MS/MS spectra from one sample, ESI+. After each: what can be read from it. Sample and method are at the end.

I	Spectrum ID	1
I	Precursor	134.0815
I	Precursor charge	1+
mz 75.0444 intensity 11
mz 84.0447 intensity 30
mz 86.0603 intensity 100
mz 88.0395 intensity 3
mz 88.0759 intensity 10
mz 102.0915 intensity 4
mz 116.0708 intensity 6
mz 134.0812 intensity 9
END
C5H12NO3+; most likely C5H11NO3 as [M+H]+. No structure assigned. Retention time: 19 s.
Peak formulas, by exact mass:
- 75.0444 C3H7O2+ (C2H5NO lost)
- 84.0447 C4H6NO+ (CH6O2 lost)
- 86.0603 C4H8NO+ (CH4O2 lost)
- 88.0759 C4H10NO+ (CH2O2 lost)
- 116.0708 C5H10NO2+ (H2O lost)
- 134.0812 C5H12NO3+ precursor

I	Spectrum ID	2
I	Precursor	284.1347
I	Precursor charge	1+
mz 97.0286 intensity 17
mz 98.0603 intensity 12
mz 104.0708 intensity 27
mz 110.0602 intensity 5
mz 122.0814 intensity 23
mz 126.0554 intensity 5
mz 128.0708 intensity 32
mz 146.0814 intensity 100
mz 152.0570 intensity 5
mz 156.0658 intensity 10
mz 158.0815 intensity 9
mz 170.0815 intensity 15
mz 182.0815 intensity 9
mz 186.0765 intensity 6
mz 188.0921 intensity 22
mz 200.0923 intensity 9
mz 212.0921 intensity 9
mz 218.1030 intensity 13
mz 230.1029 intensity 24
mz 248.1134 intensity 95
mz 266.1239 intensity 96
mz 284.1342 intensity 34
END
Level 3: C10H21NO8 | [M+H]+ | C(C=O)(NCC(O)C(O)CO)C(O)C(O)C(O)CO or isomer. Retention time: 20 s.
Peak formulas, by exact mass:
- 97.0286 C5H5O2+
- 98.0603 C5H8NO+
- 104.0708 C4H10NO2+
- 110.0602 C6H8NO+
- 122.0814 C4H12NO3+
- 126.0554 C6H8NO2+
- 128.0708 C6H10NO2+
- 146.0814 C6H12NO3+
- 156.0658 C7H10NO3+
- 158.0815 C7H12NO3+
- 170.0815 C8H12NO3+
- 182.0815 C9H12NO3+
- 186.0765 C8H12NO4+ (C2H10O4 lost)
- 188.0921 C8H14NO4+ (C2H8O4 lost)
- 200.0923 C9H14NO4+ (CH8O4 lost)
- 212.0921 C10H14NO4+ (H8O4 lost)
- 218.1030 C9H16NO5+ (CH6O3 lost)
- 230.1029 C10H16NO5+ (3 H2O lost)
- 248.1134 C10H18NO6+ (2 H2O lost)
- 266.1239 C10H20NO7+ (H2O lost)
- 284.1342 C10H22NO8+ precursor

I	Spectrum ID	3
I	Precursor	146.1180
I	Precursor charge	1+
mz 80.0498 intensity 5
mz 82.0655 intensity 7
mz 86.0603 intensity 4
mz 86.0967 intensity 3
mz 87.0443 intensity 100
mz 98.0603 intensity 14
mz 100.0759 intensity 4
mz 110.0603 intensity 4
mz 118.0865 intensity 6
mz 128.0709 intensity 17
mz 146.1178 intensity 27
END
Composition C7H16NO2+; not identified further. Likely class: Carboxylic acids and derivatives. Retention time: 21 s.
Peak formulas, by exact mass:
- 80.0498 C5H6N+ (C2H10O2 lost)
- 82.0655 C5H8N+ (C2H8O2 lost)
- 86.0603 C4H8NO+ (C3H8O lost)
- 87.0443 C4H7O2+ (C3H9N lost)
- 98.0603 C5H8NO+ (C2H8O lost)
- 100.0759 C5H10NO+ (C2H6O lost)
- 118.0865 C5H12NO2+ (C2H4 lost)
- 146.1178 C7H16NO2+ precursor

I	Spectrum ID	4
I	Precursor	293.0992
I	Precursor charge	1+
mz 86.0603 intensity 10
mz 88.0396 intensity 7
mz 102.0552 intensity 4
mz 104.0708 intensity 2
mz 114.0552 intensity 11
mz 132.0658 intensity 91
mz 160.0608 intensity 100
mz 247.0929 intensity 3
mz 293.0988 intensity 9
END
C10H16N2O8, seen as [M+H]+. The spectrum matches EDTA, O=C(O)CN(CCN(CC(=O)O)CC(=O)O)CC(=O)O (MSI level 2). Class: Organic acids and derivatives / Carboxylic acids and derivatives. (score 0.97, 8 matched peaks). Retention time: 23 s.
Peak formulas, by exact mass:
- 86.0603 C4H8NO+
- 88.0396 C3H6NO2+
- 102.0552 C4H8NO2+
- 104.0708 C4H10NO2+
- 114.0552 C5H8NO2+
- 132.0658 C5H10NO3+
- 160.0608 C6H10NO4+ from *CCN(CC(=O)O)CC(=O)O
- 247.0929 C9H15N2O6+ (CH2O2 lost)
- 293.0988 C10H17N2O8+ precursor

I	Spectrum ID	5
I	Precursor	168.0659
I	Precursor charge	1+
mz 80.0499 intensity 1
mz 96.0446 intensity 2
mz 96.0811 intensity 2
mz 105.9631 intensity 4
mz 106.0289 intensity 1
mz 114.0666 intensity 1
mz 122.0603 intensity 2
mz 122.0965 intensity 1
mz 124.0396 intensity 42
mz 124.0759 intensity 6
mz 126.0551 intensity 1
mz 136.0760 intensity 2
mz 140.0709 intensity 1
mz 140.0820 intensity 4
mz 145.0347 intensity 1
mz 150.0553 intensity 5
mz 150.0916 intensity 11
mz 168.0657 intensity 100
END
Composition C8H10NO3+; not identified further. Possibly formed in the source. Retention time: 25 s.
Peak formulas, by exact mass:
- 96.0811 C6H10N+ (C2O3 lost)
- 122.0603 C7H8NO+ (CH2O2 lost)
- 124.0396 C6H6NO2+ (C2H4O lost)
- 124.0759 C7H10NO+ (CO2 lost)
- 150.0553 C8H8NO2+ (H2O lost)
- 168.0657 C8H10NO3+ precursor

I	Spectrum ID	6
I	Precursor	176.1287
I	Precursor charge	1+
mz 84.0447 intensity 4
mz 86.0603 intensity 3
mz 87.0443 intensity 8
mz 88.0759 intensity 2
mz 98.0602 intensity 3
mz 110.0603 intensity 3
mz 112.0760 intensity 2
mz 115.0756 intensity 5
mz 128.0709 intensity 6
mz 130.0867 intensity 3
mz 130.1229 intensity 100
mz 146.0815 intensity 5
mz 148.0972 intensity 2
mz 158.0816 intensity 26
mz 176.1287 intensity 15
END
C8H18NO3+; most likely C8H17NO3 as [M+H]+. No structure assigned. Likely class: Carboxylic acids and derivatives. Retention time: 25 s.
Possible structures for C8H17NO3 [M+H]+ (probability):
- 2-(2-hydroxyethylamino)-4-methylpentanoic acid, CC(C)CC(NCCO)C(=O)O 10%
- 2-(1-hydroxypropan-2-ylamino)-3-methylbutanoic acid, CC(CO)NC(C(=O)O)C(C)C 10%
- none of these 80%
Peak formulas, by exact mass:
- 87.0443 C4H7O2+ (C4H11NO lost)
- 115.0756 C6H11O2+ (C2H7NO lost)
- 128.0709 C6H10NO2+ (C2H8O lost)
- 130.1229 C7H16NO+ (CH2O2 lost)
- 146.0815 C6H12NO3+ (C2H6 lost)
- 176.1287 C8H18NO3+ precursor

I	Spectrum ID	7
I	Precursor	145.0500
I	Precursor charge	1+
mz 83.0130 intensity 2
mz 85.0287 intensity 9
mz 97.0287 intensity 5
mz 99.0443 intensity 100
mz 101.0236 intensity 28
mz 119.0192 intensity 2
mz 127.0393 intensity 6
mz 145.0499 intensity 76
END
Composition C6H9O4+; not identified further. Retention time: 26 s.
Peak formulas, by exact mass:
- 85.0287 C4H5O2+ (C2H4O2 lost)
- 97.0287 C5H5O2+ (CH4O2 lost)
- 99.0443 C5H7O2+ (CH2O2 lost)
- 101.0236 C4H5O3+ (C2H4O lost)
- 127.0393 C6H7O3+ (H2O lost)
- 145.0499 C6H9O4+ precursor

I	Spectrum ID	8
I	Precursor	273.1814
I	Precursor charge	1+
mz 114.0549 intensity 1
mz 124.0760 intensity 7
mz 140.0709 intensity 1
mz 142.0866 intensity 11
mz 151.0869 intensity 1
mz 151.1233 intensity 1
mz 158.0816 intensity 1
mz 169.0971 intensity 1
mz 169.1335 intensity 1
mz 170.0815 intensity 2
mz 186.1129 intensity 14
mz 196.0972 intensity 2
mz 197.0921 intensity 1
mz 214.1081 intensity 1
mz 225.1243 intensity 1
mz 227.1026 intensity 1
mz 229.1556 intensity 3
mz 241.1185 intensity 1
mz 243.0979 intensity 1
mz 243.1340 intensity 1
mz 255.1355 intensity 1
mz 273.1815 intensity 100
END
Composition C13H25N2O4+; not identified further. Retention time: 26 s.
Peak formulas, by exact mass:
- 124.0760 C7H10NO+
- 140.0709 C7H10NO2+
- 142.0866 C7H12NO2+
- 158.0816 C7H12NO3+
- 169.0971 C8H13N2O2+
- 169.1335 C9H17N2O+
- 170.0815 C8H12NO3+
- 186.1129 C9H16NO3+ (C4H9NO lost)
- 196.0972 C10H14NO3+ (C3H11NO lost)
- 214.1081 C10H16NO4+ (C3H9N lost)
- 225.1243 C11H17N2O3+ (C2H8O lost)
- 229.1556 C11H21N2O3+ (C2H4O lost)
- 273.1815 C13H25N2O4+ precursor

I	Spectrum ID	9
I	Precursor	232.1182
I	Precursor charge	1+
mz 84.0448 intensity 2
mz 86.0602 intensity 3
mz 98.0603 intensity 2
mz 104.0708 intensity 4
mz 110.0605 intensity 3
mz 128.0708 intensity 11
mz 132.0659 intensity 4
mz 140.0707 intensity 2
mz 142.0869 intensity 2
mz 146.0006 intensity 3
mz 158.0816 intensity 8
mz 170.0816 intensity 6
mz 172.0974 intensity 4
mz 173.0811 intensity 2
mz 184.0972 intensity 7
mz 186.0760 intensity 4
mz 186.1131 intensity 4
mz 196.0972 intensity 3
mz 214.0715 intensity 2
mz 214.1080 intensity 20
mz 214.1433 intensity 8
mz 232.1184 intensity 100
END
Composition C10H18NO5+; not identified further. Retention time: 27 s.
Peak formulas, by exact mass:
- 84.0448 C4H6NO+
- 86.0602 C4H8NO+
- 98.0603 C5H8NO+
- 104.0708 C4H10NO2+
- 110.0605 C6H8NO+
- 128.0708 C6H10NO2+
- 132.0659 C5H10NO3+
- 140.0707 C7H10NO2+ (C3H8O3 lost)
- 142.0869 C7H12NO2+ (C3H6O3 lost)
- 158.0816 C7H12NO3+ (C3H6O2 lost)
- 170.0816 C8H12NO3+ (C2H6O2 lost)
- 172.0974 C8H14NO3+ (C2H4O2 lost)
- 173.0811 C8H13O4+ (C2H5NO lost)
- 184.0972 C9H14NO3+ (CH4O2 lost)
- 186.0760 C8H12NO4+ (C2H6O lost)
- 186.1131 C9H16NO3+ (CH2O2 lost)
- 196.0972 C10H14NO3+ (2 H2O lost)
- 214.1080 C10H16NO4+ (H2O lost)
- 232.1184 C10H18NO5+ precursor

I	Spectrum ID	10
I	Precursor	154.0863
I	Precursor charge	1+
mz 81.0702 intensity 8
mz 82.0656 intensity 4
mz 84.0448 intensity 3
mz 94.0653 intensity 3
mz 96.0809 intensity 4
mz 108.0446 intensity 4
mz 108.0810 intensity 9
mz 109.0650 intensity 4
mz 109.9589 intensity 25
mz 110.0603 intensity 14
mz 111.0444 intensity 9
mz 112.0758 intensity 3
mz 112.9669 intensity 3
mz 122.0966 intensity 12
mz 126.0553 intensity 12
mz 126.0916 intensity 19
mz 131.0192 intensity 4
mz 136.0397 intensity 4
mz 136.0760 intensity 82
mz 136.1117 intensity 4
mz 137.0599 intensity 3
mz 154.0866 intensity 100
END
Composition C8H12NO2+; not identified further. Retention time: 28 s.
Peak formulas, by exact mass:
- 81.0702 C6H9+ (C2H3NO2 lost)
- 82.0656 C5H8N+ (C3H4O2 lost)
- 94.0653 C6H8N+ (C2H4O2 lost)
- 96.0809 C6H10N+ (C2H2O2 lost)
- 108.0446 C6H6NO+ (C2H6O lost)
- 108.0810 C7H10N+ (CH2O2 lost)
- 109.0650 C7H9O+ (CH3NO lost)
- 110.0603 C6H8NO+ (C2H4O lost)
- 111.0444 C6H7O2+ (C2H5N lost)
- 112.0758 C6H10NO+ (C2H2O lost)
- 126.0553 C6H8NO2+ (C2H4 lost)
- 126.0916 C7H12NO+ (CO lost)
- 136.0760 C8H10NO+ (H2O lost)
- 154.0866 C8H12NO2+ precursor

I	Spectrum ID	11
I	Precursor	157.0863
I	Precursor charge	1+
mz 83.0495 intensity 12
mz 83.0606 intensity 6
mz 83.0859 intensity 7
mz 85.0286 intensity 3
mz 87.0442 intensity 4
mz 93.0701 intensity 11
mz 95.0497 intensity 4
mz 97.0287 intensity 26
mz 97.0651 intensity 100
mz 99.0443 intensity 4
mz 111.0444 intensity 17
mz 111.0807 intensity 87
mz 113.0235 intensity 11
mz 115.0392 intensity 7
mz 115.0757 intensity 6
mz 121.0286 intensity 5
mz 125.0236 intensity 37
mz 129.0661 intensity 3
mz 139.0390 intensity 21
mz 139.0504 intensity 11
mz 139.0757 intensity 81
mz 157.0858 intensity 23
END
Composition C8H13O3+; not identified further. Retention time: 28 s.
Peak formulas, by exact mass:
- 83.0495 C5H7O+ (C3H6O2 lost)
- 83.0859 C6H11+ (C2H2O3 lost)
- 93.0701 C7H9+ (CH2O2 + H2O lost)
- 95.0497 C6H7O+ (C2H6O2 lost)
- 97.0287 C5H5O2+ (C3H8O lost)
- 97.0651 C6H9O+ (C2H4O2 lost)
- 99.0443 C5H7O2+ (C3H6O lost)
- 111.0444 C6H7O2+ (C2H6O lost)
- 111.0807 C7H11O+ (CH2O2 lost)
- 113.0235 C5H5O3+ (C3H8 lost)
- 115.0392 C5H7O3+ (C3H6 lost)
- 115.0757 C6H11O2+ (C2H2O lost)
- 139.0757 C8H11O2+ (H2O lost)
- 157.0858 C8H13O3+ precursor

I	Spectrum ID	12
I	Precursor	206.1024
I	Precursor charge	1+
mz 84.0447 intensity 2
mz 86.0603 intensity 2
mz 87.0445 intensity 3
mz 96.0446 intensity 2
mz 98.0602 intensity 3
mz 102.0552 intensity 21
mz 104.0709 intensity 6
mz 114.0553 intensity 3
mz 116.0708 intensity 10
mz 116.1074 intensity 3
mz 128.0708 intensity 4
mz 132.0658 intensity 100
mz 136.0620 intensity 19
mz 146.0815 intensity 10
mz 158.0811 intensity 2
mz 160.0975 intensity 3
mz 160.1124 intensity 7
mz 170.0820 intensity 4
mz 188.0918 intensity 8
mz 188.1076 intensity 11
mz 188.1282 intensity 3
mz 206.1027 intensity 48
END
Composition C8H16NO5+; not identified further. Likely class: Carboxylic acids and derivatives. Retention time: 28 s.
Peak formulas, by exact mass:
- 102.0552 C4H8NO2+
- 104.0709 C4H10NO2+
- 116.0708 C5H10NO2+ (C3H6O3 lost)
- 128.0708 C6H10NO2+ (C2H6O3 lost)
- 132.0658 C5H10NO3+ (C3H6O2 lost)
- 146.0815 C6H12NO3+ (C2H4O2 lost)
- 188.0918 C8H14NO4+ (H2O lost)
- 206.1027 C8H16NO5+ precursor

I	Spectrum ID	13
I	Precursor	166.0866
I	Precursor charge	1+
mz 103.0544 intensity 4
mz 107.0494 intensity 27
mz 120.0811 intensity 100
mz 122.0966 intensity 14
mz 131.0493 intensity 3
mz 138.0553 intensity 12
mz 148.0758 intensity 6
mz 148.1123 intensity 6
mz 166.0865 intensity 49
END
Composition C9H12NO2+; not identified further. Likely class: Carboxylic acids and derivatives. Retention time: 29 s.
Peak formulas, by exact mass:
- 107.0494 C7H7O+ (C2H5NO lost)
- 120.0811 C8H10N+ (CH2O2 lost)
- 122.0966 C8H12N+ (CO2 lost)
- 138.0553 C7H8NO2+ (C2H4 lost)
- 148.0758 C9H10NO+ (H2O lost)
- 166.0865 C9H12NO2+ precursor

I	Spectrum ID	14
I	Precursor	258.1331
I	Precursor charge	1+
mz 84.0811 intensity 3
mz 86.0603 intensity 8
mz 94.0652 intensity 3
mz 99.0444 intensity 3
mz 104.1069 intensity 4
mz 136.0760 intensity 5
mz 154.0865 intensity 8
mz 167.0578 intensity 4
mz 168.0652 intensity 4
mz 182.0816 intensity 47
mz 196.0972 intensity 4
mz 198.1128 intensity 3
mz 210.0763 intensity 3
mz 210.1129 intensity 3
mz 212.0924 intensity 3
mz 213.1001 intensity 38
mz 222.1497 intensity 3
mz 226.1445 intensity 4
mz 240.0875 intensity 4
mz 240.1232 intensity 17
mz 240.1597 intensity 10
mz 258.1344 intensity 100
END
C12H20NO5+; most likely C12H19NO5 as [M+H]+. No structure assigned. Retention time: 30 s.
Peak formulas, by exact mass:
- 84.0811 C5H10N+
- 86.0603 C4H8NO+
- 94.0652 C6H8N+
- 99.0444 C5H7O2+
- 104.1069 C5H14NO+
- 136.0760 C8H10NO+
- 154.0865 C8H12NO2+
- 168.0652 C8H10NO3+ (C4H10O2 lost)
- 182.0816 C9H12NO3+ (C3H8O2 lost)
- 196.0972 C10H14NO3+ (C2H6O2 lost)
- 198.1128 C10H16NO3+ (C2H4O2 lost)
- 210.0763 C10H12NO4+ (C2H8O lost)
- 210.1129 C11H16NO3+ (CH4O2 lost)
- 212.0924 C10H14NO4+ (C2H6O lost)
- 213.1001 C10H15NO4+•
- 240.1232 C12H18NO4+ (H2O lost)
- 258.1344 C12H20NO5+ precursor

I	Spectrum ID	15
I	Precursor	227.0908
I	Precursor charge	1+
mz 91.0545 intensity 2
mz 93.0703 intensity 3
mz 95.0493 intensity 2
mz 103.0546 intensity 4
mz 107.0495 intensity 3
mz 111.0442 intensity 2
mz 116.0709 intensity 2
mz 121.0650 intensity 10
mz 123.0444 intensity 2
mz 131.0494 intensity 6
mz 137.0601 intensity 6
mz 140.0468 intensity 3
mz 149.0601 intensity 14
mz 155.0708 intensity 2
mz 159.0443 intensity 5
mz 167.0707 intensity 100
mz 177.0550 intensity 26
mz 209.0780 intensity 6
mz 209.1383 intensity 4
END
C11H15O5+; most likely C11H14O5 as [M+H]+. No structure assigned. Retention time: 30 s.
Peak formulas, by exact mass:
- 121.0650 C8H9O+
- 131.0494 C9H7O+ (C2H8O4 lost)
- 137.0601 C8H9O2+ (C3H6O3 lost)
- 149.0601 C9H9O2+ (C2H6O3 lost)
- 159.0443 C10H7O2+ (CH8O3 lost)
- 167.0707 C9H11O3+ (C2H4O2 lost)
- 177.0550 C10H9O3+ (CH6O2 lost)

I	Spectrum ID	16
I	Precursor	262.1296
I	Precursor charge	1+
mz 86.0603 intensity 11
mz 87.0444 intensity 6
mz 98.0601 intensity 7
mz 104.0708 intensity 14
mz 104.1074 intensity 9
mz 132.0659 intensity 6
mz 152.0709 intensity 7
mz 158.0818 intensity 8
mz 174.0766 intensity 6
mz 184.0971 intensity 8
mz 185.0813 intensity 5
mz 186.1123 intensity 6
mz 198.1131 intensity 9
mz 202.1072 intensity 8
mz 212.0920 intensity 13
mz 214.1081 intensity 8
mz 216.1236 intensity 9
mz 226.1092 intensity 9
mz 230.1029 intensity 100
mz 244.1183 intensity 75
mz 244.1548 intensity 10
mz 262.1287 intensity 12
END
Best ion formula, uncertain: C11H20NO6+. Retention time: 30 s.
Peak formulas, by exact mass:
- 86.0603 C4H8NO+
- 87.0444 C4H7O2+
- 98.0601 C5H8NO+
- 104.0708 C4H10NO2+
- 104.1074 C5H14NO+
- 132.0659 C5H10NO3+
- 152.0709 C8H10NO2+
- 158.0818 C7H12NO3+
- 174.0766 C7H12NO4+ (C4H8O2 lost)
- 184.0971 C9H14NO3+ (C2H6O3 lost)
- 185.0813 C9H13O4+ (C2H7NO2 lost)
- 186.1123 C9H16NO3+ (C2H4O3 lost)
- 198.1131 C10H16NO3+ (CH2O2 + H2O lost)
- 202.1072 C9H16NO4+ (C2H4O2 lost)
- 212.0920 C10H14NO4+ (CH6O2 lost)
- 214.1081 C10H16NO4+ (CH4O2 lost)
- 216.1236 C10H18NO4+ (CH2O2 lost)
- 230.1029 C10H16NO5+ (CH4O lost)
- 244.1183 C11H18NO5+ (H2O lost)
- 262.1287 C11H20NO6+ precursor

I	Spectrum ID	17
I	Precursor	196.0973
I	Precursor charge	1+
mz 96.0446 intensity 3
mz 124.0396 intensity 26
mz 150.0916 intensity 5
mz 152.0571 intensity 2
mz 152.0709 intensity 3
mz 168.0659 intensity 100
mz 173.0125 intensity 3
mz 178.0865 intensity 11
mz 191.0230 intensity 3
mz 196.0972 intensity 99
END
Composition C10H14NO3+; not identified further. Retention time: 30 s.
Peak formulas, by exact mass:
- 124.0396 C6H6NO2+ (C4H8O lost)
- 150.0916 C9H12NO+ (CH2O2 lost)
- 168.0659 C8H10NO3+ (C2H4 lost)
- 178.0865 C10H12NO2+ (H2O lost)
- 196.0972 C10H14NO3+ precursor

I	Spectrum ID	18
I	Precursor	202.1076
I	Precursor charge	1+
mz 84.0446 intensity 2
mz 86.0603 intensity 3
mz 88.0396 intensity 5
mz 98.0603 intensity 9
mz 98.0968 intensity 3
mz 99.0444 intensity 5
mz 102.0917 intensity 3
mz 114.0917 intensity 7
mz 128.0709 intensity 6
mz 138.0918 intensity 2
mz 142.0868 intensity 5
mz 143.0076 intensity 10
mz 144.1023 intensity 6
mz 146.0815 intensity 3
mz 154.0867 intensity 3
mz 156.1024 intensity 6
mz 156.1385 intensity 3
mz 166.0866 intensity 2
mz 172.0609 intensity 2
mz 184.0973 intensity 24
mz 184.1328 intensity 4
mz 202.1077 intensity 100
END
Composition C9H16NO4+; not identified further. Retention time: 30 s.
Peak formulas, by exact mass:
- 84.0446 C4H6NO+
- 86.0603 C4H8NO+
- 88.0396 C3H6NO2+
- 98.0603 C5H8NO+
- 98.0968 C6H12N+
- 99.0444 C5H7O2+
- 102.0917 C5H12NO+
- 114.0917 C6H12NO+ (C3H4O3 lost)
- 128.0709 C6H10NO2+ (C3H6O2 lost)
- 138.0918 C8H12NO+ (CH2O2 + H2O lost)
- 142.0868 C7H12NO2+ (C2H4O2 lost)
- 144.1023 C7H14NO2+ (C2H2O2 lost)
- 146.0815 C6H12NO3+ (C3H4O lost)
- 154.0867 C8H12NO2+ (CH4O2 lost)
- 156.1024 C8H14NO2+ (CH2O2 lost)
- 166.0866 C9H12NO2+ (2 H2O lost)
- 172.0609 C7H10NO4+ (C2H6 lost)
- 184.0973 C9H14NO3+ (H2O lost)
- 202.1077 C9H16NO4+ precursor

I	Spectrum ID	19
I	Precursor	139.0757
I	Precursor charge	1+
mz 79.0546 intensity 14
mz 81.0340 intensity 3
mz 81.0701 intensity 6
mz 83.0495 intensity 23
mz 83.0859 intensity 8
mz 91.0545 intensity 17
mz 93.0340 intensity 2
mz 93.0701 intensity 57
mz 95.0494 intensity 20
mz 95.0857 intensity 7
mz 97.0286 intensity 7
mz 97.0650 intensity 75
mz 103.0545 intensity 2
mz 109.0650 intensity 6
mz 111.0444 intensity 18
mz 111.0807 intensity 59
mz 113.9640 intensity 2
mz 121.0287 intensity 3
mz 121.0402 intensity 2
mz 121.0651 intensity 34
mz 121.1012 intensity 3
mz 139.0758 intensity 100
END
Composition C8H11O2+; not identified further. Retention time: 31 s.
Peak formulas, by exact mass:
- 79.0546 C6H7+ (C2H4O2 lost)
- 81.0701 C6H9+ (C2H2O2 lost)
- 83.0495 C5H7O+ (C3H4O lost)
- 83.0859 C6H11+ (C2O2 lost)
- 91.0545 C7H7+ (CH4O2 lost)
- 93.0701 C7H9+ (CH2O2 lost)
- 95.0494 C6H7O+ (C2H4O lost)
- 95.0857 C7H11+ (CO2 lost)
- 97.0286 C5H5O2+ (C3H6 lost)
- 97.0650 C6H9O+ (C2H2O lost)
- 109.0650 C7H9O+ (CH2O lost)
- 111.0444 C6H7O2+ (C2H4 lost)
- 111.0807 C7H11O+ (CO lost)
- 121.0651 C8H9O+ (H2O lost)
- 139.0758 C8H11O2+ precursor

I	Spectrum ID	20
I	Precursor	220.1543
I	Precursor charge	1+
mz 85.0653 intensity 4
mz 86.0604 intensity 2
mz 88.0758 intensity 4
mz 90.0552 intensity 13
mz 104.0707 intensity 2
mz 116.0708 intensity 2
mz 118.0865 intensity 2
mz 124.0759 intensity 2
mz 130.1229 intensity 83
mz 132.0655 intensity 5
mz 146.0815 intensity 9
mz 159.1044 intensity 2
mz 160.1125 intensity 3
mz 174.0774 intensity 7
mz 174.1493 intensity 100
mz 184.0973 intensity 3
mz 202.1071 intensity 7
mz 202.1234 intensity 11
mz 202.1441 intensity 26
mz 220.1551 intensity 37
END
C10H22NO4+; most likely C10H21NO4 as [M+H]+. No structure assigned. Likely class: Carboxylic acids and derivatives. Retention time: 31 s.
Possible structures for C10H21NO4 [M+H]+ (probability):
- CC(C)CC(C(=O)O)N(CCO)CCO (in silico) 13%
- CCC(C)C(C(=O)O)N(CCO)CCO (in silico) 4%
- none of these 83%
Peak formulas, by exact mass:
- 90.0552 C3H8NO2+
- 130.1229 C7H16NO+ (C3H6O3 lost)
- 132.0655 C5H10NO3+ (C5H12O lost)
- 146.0815 C6H12NO3+ (C4H10O lost)
- 174.1493 C9H20NO2+ (CH2O2 lost)
- 202.1441 C10H20NO3+ (H2O lost)
- 220.1551 C10H22NO4+ precursor

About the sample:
Study organism: Homo sapiens
Mass spectrometer: Q Exactive
Sample: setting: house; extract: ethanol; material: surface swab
Dataset: Homechem LCMS data
MassIVE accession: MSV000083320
